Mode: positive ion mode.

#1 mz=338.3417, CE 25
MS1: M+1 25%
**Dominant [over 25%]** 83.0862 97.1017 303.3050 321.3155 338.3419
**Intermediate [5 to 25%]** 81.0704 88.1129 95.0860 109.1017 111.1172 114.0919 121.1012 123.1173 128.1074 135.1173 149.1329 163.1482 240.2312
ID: [M+H]+ of FA 22:1 amide, C22H43NO. (p = 0.94). It comes off at 44 s.

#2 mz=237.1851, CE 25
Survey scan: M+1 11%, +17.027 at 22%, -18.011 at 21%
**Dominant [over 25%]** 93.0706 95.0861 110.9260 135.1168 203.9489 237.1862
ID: Ion formula C15H25O2+; adduct and structure open. (p = 0.99). It comes off at 18 s.
Ranked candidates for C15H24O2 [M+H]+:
  C=C(C)C1CC=C(C)C(OC(=O)CC(C)C)C1 13%
  (4-prop-1-en-2-ylcyclohexen-1-yl)methyl 3-methylbutanoate, C=C(C)C1CC=C(COC(=O)CC(C)C)CC1 8%
  CCC(C)C(=O)OC=C(C)C1CC=C(C)CC1 6%
  Limonen-6-ol, pivalate, C=C(C)C1CC=C(C)C(OC(=O)C(C)(C)C)C1 3%
  something else 70%

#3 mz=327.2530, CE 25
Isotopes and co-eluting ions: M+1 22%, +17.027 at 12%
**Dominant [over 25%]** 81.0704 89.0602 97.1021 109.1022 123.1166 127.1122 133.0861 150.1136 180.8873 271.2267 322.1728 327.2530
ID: Ion C19H35O4+, likely [M+H]+ of C19H34O4; structure open. (p = 1.00). It comes off at 12 s.

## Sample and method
Organism or sample type: Homo sapiens
Acquired on: Thermo Q Exactive Orbitrap
Run details: genotype: STBD1 knockdown (shSTBD1); strain: RCC4; extract: methanol-chloroform lipid extraction; method: positive ion mode; medium: DMEM with 10% fetal bovine serum; material: renal cancer cells
Data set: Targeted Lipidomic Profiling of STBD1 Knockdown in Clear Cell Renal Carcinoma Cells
